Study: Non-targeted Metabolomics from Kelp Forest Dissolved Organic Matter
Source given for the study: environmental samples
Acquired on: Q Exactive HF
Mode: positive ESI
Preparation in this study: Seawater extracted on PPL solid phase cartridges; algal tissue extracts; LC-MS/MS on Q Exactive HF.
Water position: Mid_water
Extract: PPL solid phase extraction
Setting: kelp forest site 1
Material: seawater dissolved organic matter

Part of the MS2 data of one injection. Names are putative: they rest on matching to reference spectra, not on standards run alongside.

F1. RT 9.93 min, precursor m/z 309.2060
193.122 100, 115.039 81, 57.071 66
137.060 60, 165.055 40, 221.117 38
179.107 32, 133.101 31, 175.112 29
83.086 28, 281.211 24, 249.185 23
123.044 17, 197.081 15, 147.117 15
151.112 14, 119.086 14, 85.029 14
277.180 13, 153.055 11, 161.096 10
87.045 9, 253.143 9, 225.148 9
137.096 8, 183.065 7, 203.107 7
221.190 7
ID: The ion is C18H29O4+.
Annotated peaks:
- 57.071: C4H9+
- 83.086: C6H11+
- 85.029: C4H5O2+
- 87.045: C4H7O2+
- 115.039: C5H7O3+ loss of C13H22O
- 119.086: C9H11+ loss of C9H18O4
- 123.044: C7H7O2+ loss of C11H22O2
- 133.101: C10H13+ loss of C8H16O4
- 137.060: C8H9O2+ loss of C10H20O2
- 137.096: C9H13O+ loss of C9H16O3
- 147.117: C11H15+ loss of C7H14O4
- 151.112: C10H15O+ loss of C8H14O3
- 153.055: C8H9O3+ loss of C10H20O
- 161.096: C11H13O+ loss of C7H16O3
- 165.055: C9H9O3+ loss of C9H20O
- 175.112: C12H15O+ loss of C6H14O3
- 179.107: C11H15O2+ loss of C7H14O2
- 183.065: C9H11O4+ loss of C9H18
- 193.122: C12H17O2+ loss of C6H12O2
- 197.081: C10H13O4+ loss of C8H16
- 221.117: C13H17O3+ loss of C5H12O
- 221.190: C15H25O+ loss of C3H4O3
- 225.148: C13H21O3+ loss of C5H8O
- 249.185: C16H25O2+ loss of C2H4O2
- 277.180: C17H25O3+ loss of CH4O
- 281.211: C17H29O3+ loss of CO

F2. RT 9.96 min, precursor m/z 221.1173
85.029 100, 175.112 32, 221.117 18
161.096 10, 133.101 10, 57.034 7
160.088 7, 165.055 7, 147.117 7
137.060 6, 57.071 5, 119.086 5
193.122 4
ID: The ion is C13H17O3+.
Annotated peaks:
- 57.034: C3H5O+ loss of C10H12O2
- 57.071: C4H9+ loss of C9H8O3
- 85.029: C4H5O2+ loss of C9H12O
- 119.086: C9H11+ loss of C4H6O3
- 133.101: C10H13+ loss of C3H4O3
- 137.060: C8H9O2+ loss of C5H8O
- 147.117: C11H15+ loss of C2H2O3
- 161.096: C11H13O+ loss of C2H4O2
- 165.055: C9H9O3+ loss of C4H8
- 175.112: C12H15O+ loss of CH2O2
- 193.122: C12H17O2+ loss of CO
- 221.117: C13H17O3+ (precursor)

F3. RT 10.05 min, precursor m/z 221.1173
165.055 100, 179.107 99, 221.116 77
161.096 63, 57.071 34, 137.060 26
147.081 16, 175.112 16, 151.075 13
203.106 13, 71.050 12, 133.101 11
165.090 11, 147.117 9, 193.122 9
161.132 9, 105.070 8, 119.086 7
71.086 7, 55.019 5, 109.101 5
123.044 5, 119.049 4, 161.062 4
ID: [M+H]+ of C13H16O3; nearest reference COc1cccc(C(=O)OCC=C(C)C)c1, or a close isomer. The spectrum does not separate it from CC(C)=CCOC(=O)Cc1ccc(O)cc1.
Annotated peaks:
- 71.050: C4H7O+ loss of C9H10O2
- 105.070: C8H9+ loss of C5H8O3
- 119.049: C8H7O+ loss of C5H10O2
- 119.086: C9H11+ loss of C4H6O3
- 123.044: C7H7O2+ loss of C6H10O
- 133.101: C10H13+ loss of C3H4O3
- 137.060: C8H9O2+ loss of C5H8O
- 147.081: C10H11O+ loss of C3H6O2
- 151.075: C9H11O2+ loss of C4H6O
- 161.096: C11H13O+ loss of C2H4O2
- 165.055: C9H9O3+ loss of C4H8
- 175.112: C12H15O+ loss of CH2O2
- 179.107: C11H15O2+ loss of C2H2O
- 193.122: C12H17O2+ loss of CO
- 203.106: C13H15O2+ loss of H2O
- 221.116: C13H17O3+ (precursor)

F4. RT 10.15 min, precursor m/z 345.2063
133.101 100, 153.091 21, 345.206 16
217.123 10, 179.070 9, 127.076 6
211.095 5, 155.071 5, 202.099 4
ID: The ion is C21H29O4+.
Annotated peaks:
- 127.076: C7H11O2+
- 133.101: C10H13+
- 153.091: C9H13O2+ loss of C12H16O2
- 155.071: C8H11O3+ loss of C13H18O
- 179.070: C10H11O3+ loss of C11H18O
- 217.123: C14H17O2+ loss of C7H12O2
- 345.206: C21H29O4+ (precursor)

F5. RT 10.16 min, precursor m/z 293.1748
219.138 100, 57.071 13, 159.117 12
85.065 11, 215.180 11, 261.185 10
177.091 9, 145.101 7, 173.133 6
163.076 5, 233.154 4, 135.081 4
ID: The ion is C17H25O4+.
Annotated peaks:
- 57.071: C4H9+
- 85.065: C5H9O+
- 135.081: C9H11O+ loss of C8H14O3
- 145.101: C11H13+ loss of C6H12O4
- 159.117: C12H15+ loss of C5H10O4
- 163.076: C10H11O2+ loss of C7H14O2
- 173.133: C13H17+ loss of C4H8O4
- 177.091: C11H13O2+ loss of C6H12O2
- 215.180: C16H23+ loss of CH2O4
- 219.138: C14H19O2+ loss of C3H6O2
- 233.154: C15H21O2+ loss of C2H4O2

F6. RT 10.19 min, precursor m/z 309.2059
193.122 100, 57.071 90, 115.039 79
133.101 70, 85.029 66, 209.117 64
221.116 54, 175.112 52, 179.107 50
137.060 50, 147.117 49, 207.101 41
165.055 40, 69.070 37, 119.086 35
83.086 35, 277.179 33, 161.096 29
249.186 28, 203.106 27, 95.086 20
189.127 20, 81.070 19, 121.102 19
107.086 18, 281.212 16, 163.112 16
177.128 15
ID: The ion is C18H29O4+.
Annotated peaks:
- 57.071: C4H9+
- 69.070: C5H9+
- 81.070: C6H9+
- 83.086: C6H11+
- 85.029: C4H5O2+
- 95.086: C7H11+
- 107.086: C8H11+
- 115.039: C5H7O3+ loss of C13H22O
- 119.086: C9H11+ loss of C9H18O4
- 121.102: C9H13+ loss of C9H16O4
- 133.101: C10H13+ loss of C8H16O4
- 137.060: C8H9O2+ loss of C10H20O2
- 147.117: C11H15+ loss of C7H14O4
- 161.096: C11H13O+ loss of C7H16O3
- 163.112: C11H15O+ loss of C7H14O3
- 165.055: C9H9O3+ loss of C9H20O
- 175.112: C12H15O+ loss of C6H14O3
- 177.128: C12H17O+ loss of C6H12O3
- 179.107: C11H15O2+ loss of C7H14O2
- 189.127: C13H17O+ loss of C5H12O3
- 193.122: C12H17O2+ loss of C6H12O2
- 249.186: C16H25O2+ loss of C2H4O2
- 281.212: C17H29O3+ loss of CO

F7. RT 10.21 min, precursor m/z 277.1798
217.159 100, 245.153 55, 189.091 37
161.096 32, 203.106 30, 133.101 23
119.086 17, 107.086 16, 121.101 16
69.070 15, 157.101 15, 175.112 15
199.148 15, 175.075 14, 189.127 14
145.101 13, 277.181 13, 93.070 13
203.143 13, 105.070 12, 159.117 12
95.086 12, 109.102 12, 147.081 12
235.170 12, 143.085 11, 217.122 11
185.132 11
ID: The ion is C17H25O3+.
Annotated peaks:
- 69.070: C5H9+
- 93.070: C7H9+ loss of C10H16O3
- 95.086: C7H11+ loss of C10H14O3
- 105.070: C8H9+ loss of C9H16O3
- 107.086: C8H11+ loss of C9H14O3
- 109.102: C8H13+ loss of C9H12O3
- 119.086: C9H11+ loss of C8H14O3
- 121.101: C9H13+ loss of C8H12O3
- 133.101: C10H13+ loss of C7H12O3
- 143.085: C11H11+ loss of C6H14O3
- 145.101: C11H13+ loss of C6H12O3
- 147.081: C10H11O+ loss of C7H14O2
- 157.101: C12H13+ loss of C5H12O3
- 159.117: C12H15+ loss of C5H10O3
- 161.096: C11H13O+ loss of C6H12O2
- 175.075: C11H11O2+ loss of C6H14O
- 175.112: C12H15O+ loss of C5H10O2
- 185.132: C14H17+ loss of C3H8O3
- 189.091: C12H13O2+ loss of C5H12O
- 189.127: C13H17O+ loss of C4H8O2
- 199.148: C15H19+ loss of C2H6O3
- 203.106: C13H15O2+ loss of C4H10O
- 203.143: C14H19O+ loss of C3H6O2
- 217.122: C14H17O2+ loss of C3H8O
- 217.159: C15H21O+ loss of C2H4O2
- 235.170: C15H23O2+ loss of C2H2O
- 245.153: C16H21O2+ loss of CH4O
- 277.181: C17H25O3+ (precursor)

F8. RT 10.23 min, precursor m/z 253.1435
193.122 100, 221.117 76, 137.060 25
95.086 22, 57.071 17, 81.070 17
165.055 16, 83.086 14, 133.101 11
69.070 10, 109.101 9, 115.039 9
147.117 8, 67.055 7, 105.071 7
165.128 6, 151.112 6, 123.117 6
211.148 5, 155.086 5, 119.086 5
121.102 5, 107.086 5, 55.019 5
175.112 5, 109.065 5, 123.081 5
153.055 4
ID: The ion is C14H21O4+. Possibly formed in the source.
Annotated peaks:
- 55.019: C3H3O+ loss of C11H18O3
- 57.071: C4H9+ loss of C10H12O4
- 67.055: C5H7+ loss of C9H14O4
- 69.070: C5H9+ loss of C9H12O4
- 81.070: C6H9+ loss of C8H12O4
- 83.086: C6H11+ loss of C8H10O4
- 95.086: C7H11+ loss of C7H10O4
- 105.071: C8H9+ loss of C6H12O4
- 107.086: C8H11+ loss of C6H10O4
- 109.065: C7H9O+ loss of C7H12O3
- 109.101: C8H13+ loss of C6H8O4
- 115.039: C5H7O3+ loss of C9H14O
- 119.086: C9H11+ loss of C5H10O4
- 121.102: C9H13+ loss of C5H8O4
- 123.081: C8H11O+ loss of C6H10O3
- 123.117: C9H15+ loss of C5H6O4
- 133.101: C10H13+ loss of C4H8O4
- 137.060: C8H9O2+ loss of C6H12O2
- 147.117: C11H15+ loss of C3H6O4
- 151.112: C10H15O+ loss of C4H6O3
- 153.055: C8H9O3+ loss of C6H12O
- 155.086: C12H11+ loss of C2H10O4
- 165.055: C9H9O3+ loss of C5H12O
- 165.128: C11H17O+ loss of C3H4O3
- 175.112: C12H15O+ loss of C2H6O3
- 193.122: C12H17O2+ loss of C2H4O2
- 221.117: C13H17O3+ loss of CH4O

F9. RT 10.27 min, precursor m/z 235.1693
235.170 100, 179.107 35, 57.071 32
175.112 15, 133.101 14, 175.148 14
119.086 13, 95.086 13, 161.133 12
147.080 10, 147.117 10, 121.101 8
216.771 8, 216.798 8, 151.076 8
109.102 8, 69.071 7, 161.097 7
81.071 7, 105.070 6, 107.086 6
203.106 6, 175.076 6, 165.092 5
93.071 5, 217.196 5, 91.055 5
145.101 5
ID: The ion is C15H23O2+.
Annotated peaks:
- 57.071: C4H9+ loss of C11H14O2
- 69.071: C5H9+ loss of C10H14O2
- 81.071: C6H9+ loss of C9H14O2
- 91.055: C7H7+ loss of C8H16O2
- 93.071: C7H9+ loss of C8H14O2
- 95.086: C7H11+ loss of C8H12O2
- 105.070: C8H9+ loss of C7H14O2
- 107.086: C8H11+ loss of C7H12O2
- 109.102: C8H13+ loss of C7H10O2
- 119.086: C9H11+ loss of C6H12O2
- 121.101: C9H13+ loss of C6H10O2
- 133.101: C10H13+ loss of C5H10O2
- 145.101: C11H13+ loss of C4H10O2
- 147.080: C10H11O+ loss of C5H12O
- 147.117: C11H15+ loss of C4H8O2
- 151.076: C9H11O2+ loss of C6H12
- 161.097: C11H13O+ loss of C4H10O
- 161.133: C12H17+ loss of C3H6O2
- 165.092: C10H13O2+ loss of C5H10
- 175.112: C12H15O+ loss of C3H8O
- 175.148: C13H19+ loss of C2H4O2
- 179.107: C11H15O2+ loss of C4H8
- 235.170: C15H23O2+ (precursor)
Chance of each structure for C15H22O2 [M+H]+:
- 3,5-Ditert-butyl-4-hydroxybenzaldehyde, CC(C)(C)c1cc(C=O)cc(C(C)(C)C)c1O: 0.14
- something else: 0.86

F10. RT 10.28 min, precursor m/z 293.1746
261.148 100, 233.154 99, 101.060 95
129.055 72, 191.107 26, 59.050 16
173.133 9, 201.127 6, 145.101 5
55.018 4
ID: Ion C17H25O4+, likely [M+H]+ of C17H24O4; structure open.
Annotated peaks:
- 55.018: C3H3O+
- 59.050: C3H7O+
- 101.060: C5H9O2+ loss of C12H16O2
- 129.055: C6H9O3+ loss of C11H16O
- 145.101: C11H13+ loss of C6H12O4
- 173.133: C13H17+ loss of C4H8O4
- 191.107: C12H15O2+ loss of C5H10O2
- 233.154: C15H21O2+ loss of C2H4O2
- 261.148: C16H21O3+ loss of CH4O
Chance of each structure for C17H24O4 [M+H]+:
- COC(=O)CCCC(=O)c1cc(C(C)C)c(OC)cc1C: 0.11
- methyl 5-(4-ethoxy-2,3,6-trimethylphenyl)-5-oxopentanoate, CCOc1cc(C)c(C(=O)CCCC(=O)OC)c(C)c1C: 0.06
- something else: 0.83

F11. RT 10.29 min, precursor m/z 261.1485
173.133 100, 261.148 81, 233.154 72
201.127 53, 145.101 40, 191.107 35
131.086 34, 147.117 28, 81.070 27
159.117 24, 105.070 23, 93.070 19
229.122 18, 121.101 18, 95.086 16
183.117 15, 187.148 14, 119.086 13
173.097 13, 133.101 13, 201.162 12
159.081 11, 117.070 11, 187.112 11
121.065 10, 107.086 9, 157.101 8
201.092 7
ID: The ion is C16H21O3+. Class: Prenol lipids. May be an in-source fragment of F10.
Annotated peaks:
- 81.070: C6H9+ loss of C10H12O3
- 93.070: C7H9+ loss of C9H12O3
- 95.086: C7H11+ loss of C9H10O3
- 105.070: C8H9+ loss of C8H12O3
- 107.086: C8H11+ loss of C8H10O3
- 117.070: C9H9+ loss of C7H12O3
- 119.086: C9H11+ loss of C7H10O3
- 121.065: C8H9O+ loss of C8H12O2
- 121.101: C9H13+ loss of C7H8O3
- 131.086: C10H11+ loss of C6H10O3
- 133.101: C10H13+ loss of C6H8O3
- 145.101: C11H13+ loss of C5H8O3
- 147.117: C11H15+ loss of C5H6O3
- 157.101: C12H13+ loss of C4H8O3
- 159.081: C11H11O+ loss of C5H10O2
- 159.117: C12H15+ loss of C4H6O3
- 173.097: C12H13O+ loss of C4H8O2
- 173.133: C13H17+ loss of C3H4O3
- 183.117: C14H15+ loss of C2H6O3
- 187.112: C13H15O+ loss of C3H6O2
- 187.148: C14H19+ loss of C2H2O3
- 191.107: C12H15O2+ loss of C4H6O
- 201.092: C13H13O2+ loss of C3H8O
- 201.127: C14H17O+ loss of C2H4O2
- 229.122: C15H17O2+ loss of CH4O
- 233.154: C15H21O2+ loss of CO
- 261.148: C16H21O3+ (precursor)

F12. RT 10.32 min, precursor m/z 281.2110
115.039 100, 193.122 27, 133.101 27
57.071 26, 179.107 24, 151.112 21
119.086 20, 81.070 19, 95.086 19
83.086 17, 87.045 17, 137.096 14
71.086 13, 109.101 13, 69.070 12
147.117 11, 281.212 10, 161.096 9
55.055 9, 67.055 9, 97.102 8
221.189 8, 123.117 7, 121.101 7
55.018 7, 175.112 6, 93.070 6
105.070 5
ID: The ion is C17H29O3+.
Annotated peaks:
- 55.018: C3H3O+
- 55.055: C4H7+
- 57.071: C4H9+
- 67.055: C5H7+
- 69.070: C5H9+
- 71.086: C5H11+
- 81.070: C6H9+
- 83.086: C6H11+ loss of C11H18O3
- 87.045: C4H7O2+ loss of C13H22O
- 93.070: C7H9+ loss of C10H20O3
- 95.086: C7H11+ loss of C10H18O3
- 97.102: C7H13+ loss of C10H16O3
- 105.070: C8H9+ loss of C9H20O3
- 109.101: C8H13+ loss of C9H16O3
- 115.039: C5H7O3+ loss of C12H22
- 119.086: C9H11+ loss of C8H18O3
- 121.101: C9H13+ loss of C8H16O3
- 123.117: C9H15+ loss of C8H14O3
- 133.101: C10H13+ loss of C7H16O3
- 137.096: C9H13O+ loss of C8H16O2
- 147.117: C11H15+ loss of C6H14O3
- 151.112: C10H15O+ loss of C7H14O2
- 179.107: C11H15O2+ loss of C6H14O
- 193.122: C12H17O2+ loss of C5H12O
- 281.212: C17H29O3+ (precursor)
